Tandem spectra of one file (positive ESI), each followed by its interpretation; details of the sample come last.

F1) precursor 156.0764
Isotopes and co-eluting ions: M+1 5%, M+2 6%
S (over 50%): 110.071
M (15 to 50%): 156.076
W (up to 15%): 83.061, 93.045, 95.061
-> C6H9N3O2, seen as [M+H]+; assigned to histidine, NC(Cc1c[nH]cn1)C(=O)O. Eluted at 9.1 min. Energy setting: 35.
Peak assignments: 95.061 = C5H7N2+ (CH3NO2 lost); 110.071 = C5H8N3+ histidine immonium; 156.076 = precursor
Structure candidates for C6H9N3O2 [M+H]+, most likely first: 0.91 histidine, NC(Cc1c[nH]cn1)C(=O)O; 0.09 something else

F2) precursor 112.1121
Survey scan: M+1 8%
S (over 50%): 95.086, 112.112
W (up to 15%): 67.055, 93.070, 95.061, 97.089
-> The ion is C7H14N+. Eluted at 9.7 min. Energy setting: 35.
Peak assignments: 67.055 = C5H7+ (C2H7N lost); 95.086 = C7H11+ (NH3 lost); 112.112 = precursor

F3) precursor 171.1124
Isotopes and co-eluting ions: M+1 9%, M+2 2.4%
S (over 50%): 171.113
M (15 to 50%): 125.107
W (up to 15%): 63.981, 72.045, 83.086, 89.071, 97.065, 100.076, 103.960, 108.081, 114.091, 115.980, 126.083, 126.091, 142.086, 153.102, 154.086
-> The ion is C8H15N2O2+. Eluted at 9.7 min. Energy setting: 35.
Peak assignments: 72.045 = C3H6NO+ (C5H9NO lost); 83.086 = C6H11+ (C2H4N2O2 lost); 89.071 = C3H9N2O+ (C5H6O lost); 100.076 = C5H10NO+ (C3H5NO lost); 108.081 = C7H10N+ (CH5NO2 lost); 114.091 = C6H12NO+ (C2H3NO lost); 125.107 = C7H13N2+ (CH2O2 lost); 126.091 = C7H12NO+ (CH3NO lost); 142.086 = C7H12NO2+ (CH3N lost); 153.102 = C8H13N2O+ (H2O lost); 154.086 = C8H12NO2+ (NH3 lost); 171.113 = precursor

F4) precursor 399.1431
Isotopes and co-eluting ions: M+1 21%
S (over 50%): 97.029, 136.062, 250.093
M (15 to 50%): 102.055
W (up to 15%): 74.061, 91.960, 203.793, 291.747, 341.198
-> Putatively S-adenosyl-L-methionine (C15H22N6O5S, [M+H]+): C[S+](CCC(N)C(=O)[O-])CC1OC(n2cnc3c(N)ncnc32)C(O)C1O. Eluted at 9.3 min. Energy setting: 35.
Peak assignments: 74.061 = C3H8NO+; 97.029 = C5H5O2+; 102.055 = C4H8NO2+; 136.062 = C5H6N5+ protonated adenine; 250.093 = C10H12N5O3+ (*CC1OC(n2cnc3c(N)ncnc32)C(O)C1O)

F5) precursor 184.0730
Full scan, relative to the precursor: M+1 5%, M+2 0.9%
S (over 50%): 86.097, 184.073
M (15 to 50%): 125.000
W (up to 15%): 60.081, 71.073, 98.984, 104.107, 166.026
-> The ion is C5H15NO4P+. Eluted at 9.3 min. Energy setting: 35.
Peak assignments: 60.081 = C3H10N+; 86.097 = C5H12N+ (H3PO4 lost); 98.984 = H4O4P+ (C5H11N lost); 125.000 = C2H6O4P+ (C3H9N lost); 184.073 = precursor

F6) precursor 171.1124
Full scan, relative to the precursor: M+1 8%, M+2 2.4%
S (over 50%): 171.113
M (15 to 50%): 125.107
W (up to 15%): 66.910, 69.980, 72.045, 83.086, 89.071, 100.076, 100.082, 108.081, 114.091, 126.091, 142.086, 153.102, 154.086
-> The ion is C8H15N2O2+. Eluted at 9.3 min. Energy setting: 35.
Peak assignments: 72.045 = C3H6NO+ (C5H9NO lost); 83.086 = C6H11+ (C2H4N2O2 lost); 89.071 = C3H9N2O+ (C5H6O lost); 100.076 = C5H10NO+ (C3H5NO lost); 108.081 = C7H10N+ (CH5NO2 lost); 114.091 = C6H12NO+ (C2H3NO lost); 125.107 = C7H13N2+ (CH2O2 lost); 126.091 = C7H12NO+ (CH3NO lost); 142.086 = C7H12NO2+ (CH3N lost); 153.102 = C8H13N2O+ (H2O lost); 154.086 = C8H12NO2+ (NH3 lost); 171.113 = precursor

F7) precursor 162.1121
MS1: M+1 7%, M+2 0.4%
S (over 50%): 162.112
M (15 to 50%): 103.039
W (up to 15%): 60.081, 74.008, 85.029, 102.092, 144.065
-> The ion is C7H16NO3+. Eluted at 9.5 min. Energy setting: 35.
Peak assignments: 60.081 = C3H10N+; 85.029 = C4H5O2+ (C3H11NO lost); 102.092 = C5H12NO+ (C2H4O2 lost); 103.039 = C4H7O3+ (C3H9N lost); 162.112 = precursor

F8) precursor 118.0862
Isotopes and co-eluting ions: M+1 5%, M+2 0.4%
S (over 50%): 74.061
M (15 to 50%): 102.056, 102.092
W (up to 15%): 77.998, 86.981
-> The ion is C5H12NO2+. Eluted at 8.7 min. Energy setting: 35.
Peak assignments: 74.061 = C3H8NO+ (C2H4O lost); 102.056 = C4H8NO2+ (CH4 lost)

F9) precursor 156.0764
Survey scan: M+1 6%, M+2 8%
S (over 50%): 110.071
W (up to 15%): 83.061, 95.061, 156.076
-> C6H9N3O2, seen as [M+H]+; assigned to histidine, NC(Cc1c[nH]cn1)C(=O)O. Likely class: Carboxylic acids and derivatives. Eluted at 9.5 min. Energy setting: 35.
Peak assignments: 95.061 = C5H7N2+ (CH3NO2 lost); 110.071 = C5H8N3+ histidine immonium; 156.076 = precursor
Structure candidates for C6H9N3O2 [M+H]+, most likely first: 0.91 histidine, NC(Cc1c[nH]cn1)C(=O)O; 0.09 something else

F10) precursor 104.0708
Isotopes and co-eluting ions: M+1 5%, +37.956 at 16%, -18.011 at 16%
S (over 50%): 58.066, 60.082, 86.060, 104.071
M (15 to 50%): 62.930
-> Ion C4H10NO2+, likely [M+H]+ of C4H9NO2; structure open. Likely class: Carboxylic acids and derivatives. Eluted at 9.4 min. Energy setting: 35.
Peak assignments: 58.066 = C3H8N+ (CH2O2 lost); 60.082 = C3H10N+ (CO2 lost); 86.060 = C4H8NO+ (H2O lost); 104.071 = precursor
Structure candidates for C4H9NO2 [M+H]+, most likely first: 0.24 3-aminoisobutanoic acid, CC(CN)C(=O)O; 0.76 something else

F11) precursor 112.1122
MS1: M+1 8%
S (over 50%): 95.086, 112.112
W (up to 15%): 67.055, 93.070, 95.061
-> The ion is C7H14N+. Eluted at 8.8 min. Energy setting: 35.
Peak assignments: 67.055 = C5H7+ (C2H7N lost); 95.086 = C7H11+ (NH3 lost); 112.112 = precursor

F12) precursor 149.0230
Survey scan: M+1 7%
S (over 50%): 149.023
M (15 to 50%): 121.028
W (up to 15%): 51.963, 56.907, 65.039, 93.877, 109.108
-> The ion is C8H5O3+. Eluted at 9.6 min. Energy setting: 35.
Peak assignments: 65.039 = C5H5+ (C3O3 lost); 121.028 = C7H5O2+ (CO lost); 149.023 = precursor

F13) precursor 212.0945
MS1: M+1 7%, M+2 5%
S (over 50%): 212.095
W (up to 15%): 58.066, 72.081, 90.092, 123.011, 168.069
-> The ion is C7H18NO4S+. Eluted at 9.3 min. Energy setting: 35.
Peak assignments: 58.066 = C3H8N+; 72.081 = C4H10N+; 90.092 = C4H12NO+; 123.011 = C3H7O3S+ (C4H11NO lost); 168.069 = C5H14NO3S+ (C2H4O lost); 212.095 = precursor

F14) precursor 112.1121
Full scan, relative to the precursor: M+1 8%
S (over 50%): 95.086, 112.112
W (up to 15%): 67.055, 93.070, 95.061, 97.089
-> The ion is C7H14N+. Eluted at 9.3 min. Energy setting: 35.
Peak assignments: 67.055 = C5H7+ (C2H7N lost); 95.086 = C7H11+ (NH3 lost); 112.112 = precursor

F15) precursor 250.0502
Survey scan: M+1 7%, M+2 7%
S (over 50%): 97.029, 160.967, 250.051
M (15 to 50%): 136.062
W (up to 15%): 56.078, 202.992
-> The ion is C7H17KNO4S+. This ion alone may not settle the call. Eluted at 9.0 min. Energy setting: 35.
Peak assignments: 97.029 = C5H5O2+; 160.967 = C3H6KO3S+ (C4H11NO lost); 250.051 = precursor

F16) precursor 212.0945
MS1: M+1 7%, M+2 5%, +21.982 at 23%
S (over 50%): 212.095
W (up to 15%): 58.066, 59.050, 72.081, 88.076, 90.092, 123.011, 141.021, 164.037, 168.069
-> The ion is C7H18NO4S+. Eluted at 8.8 min. Energy setting: 35.
Peak assignments: 58.066 = C3H8N+; 72.081 = C4H10N+; 90.092 = C4H12NO+; 123.011 = C3H7O3S+ (C4H11NO lost); 141.021 = C3H9O4S+ (C4H9N lost); 164.037 = C5H10NO3S+ (C2H8O lost); 168.069 = C5H14NO3S+ (C2H4O lost); 212.095 = precursor

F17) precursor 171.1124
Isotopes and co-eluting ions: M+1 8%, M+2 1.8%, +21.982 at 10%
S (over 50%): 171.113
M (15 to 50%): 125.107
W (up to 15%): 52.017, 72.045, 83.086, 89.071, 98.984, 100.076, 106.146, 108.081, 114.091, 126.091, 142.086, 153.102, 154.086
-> The ion is C8H15N2O2+. Eluted at 8.9 min. Energy setting: 35.
Peak assignments: 72.045 = C3H6NO+ (C5H9NO lost); 83.086 = C6H11+ (C2H4N2O2 lost); 89.071 = C3H9N2O+ (C5H6O lost); 100.076 = C5H10NO+ (C3H5NO lost); 108.081 = C7H10N+ (CH5NO2 lost); 114.091 = C6H12NO+ (C2H3NO lost); 125.107 = C7H13N2+ (CH2O2 lost); 126.091 = C7H12NO+ (CH3NO lost); 142.086 = C7H12NO2+ (CH3N lost); 153.102 = C8H13N2O+ (H2O lost); 154.086 = C8H12NO2+ (NH3 lost); 171.113 = precursor

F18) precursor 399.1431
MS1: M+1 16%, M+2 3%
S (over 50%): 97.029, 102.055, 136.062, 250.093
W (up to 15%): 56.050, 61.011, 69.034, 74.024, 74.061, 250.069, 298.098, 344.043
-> [M+H]+, C15H22N6O5S, C[S+](CCC(N)C(=O)[O-])CC1OC(n2cnc3c(N)ncnc32)C(O)C1O, S-adenosyl-L-methionine [level 2]. Eluted at 8.9 min. Energy setting: 35.
Peak assignments: 56.050 = C3H6N+; 61.011 = C2H5S+; 74.061 = C3H8NO+; 97.029 = C5H5O2+; 102.055 = C4H8NO2+; 136.062 = C5H6N5+ protonated adenine; 250.093 = C10H12N5O3+ (*CC1OC(n2cnc3c(N)ncnc32)C(O)C1O)

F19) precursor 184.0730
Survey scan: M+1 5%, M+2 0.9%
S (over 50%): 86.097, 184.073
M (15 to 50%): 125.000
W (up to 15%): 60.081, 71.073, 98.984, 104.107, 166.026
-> The ion is C5H15NO4P+. Eluted at 8.9 min. Energy setting: 35.
Peak assignments: 60.081 = C3H10N+; 86.097 = C5H12N+ (H3PO4 lost); 98.984 = H4O4P+ (C5H11N lost); 125.000 = C2H6O4P+ (C3H9N lost); 184.073 = precursor

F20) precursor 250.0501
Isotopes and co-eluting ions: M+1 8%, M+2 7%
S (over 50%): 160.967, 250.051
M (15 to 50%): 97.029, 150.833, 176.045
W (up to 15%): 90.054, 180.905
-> The ion is C7H17KNO4S+. This ion alone may not settle the call. Eluted at 9.5 min. Energy setting: 35.
Peak assignments: 90.054 = C3H8NO2+; 97.029 = C5H5O2+; 160.967 = C3H6KO3S+ (C4H11NO lost); 250.051 = precursor

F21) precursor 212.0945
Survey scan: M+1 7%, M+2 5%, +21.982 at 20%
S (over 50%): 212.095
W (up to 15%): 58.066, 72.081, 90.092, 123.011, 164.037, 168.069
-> The ion is C7H18NO4S+. Eluted at 9.7 min. Energy setting: 35.
Peak assignments: 58.066 = C3H8N+; 72.081 = C4H10N+; 90.092 = C4H12NO+; 123.011 = C3H7O3S+ (C4H11NO lost); 164.037 = C5H10NO3S+ (C2H8O lost); 168.069 = C5H14NO3S+ (C2H4O lost); 212.095 = precursor

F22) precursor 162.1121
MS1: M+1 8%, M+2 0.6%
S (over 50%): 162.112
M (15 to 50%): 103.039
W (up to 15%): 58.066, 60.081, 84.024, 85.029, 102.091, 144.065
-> The ion is C7H16NO3+. Eluted at 9.1 min. Energy setting: 35.
Peak assignments: 60.081 = C3H10N+; 85.029 = C4H5O2+ (C3H11NO lost); 102.091 = C5H12NO+ (C2H4O2 lost); 103.039 = C4H7O3+ (C3H9N lost); 162.112 = precursor

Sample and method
Source: Mus musculus
MS platform: Thermo Q Exactive Orbitrap
Sample: genotype: Akita (diabetic dam); material: placenta; method: HILIC, polarity switching, 13C-glucose tracing; chromatography: HILIC; SeQuant ZIC-HILIC (150 x 2.1mm,5um)
Study: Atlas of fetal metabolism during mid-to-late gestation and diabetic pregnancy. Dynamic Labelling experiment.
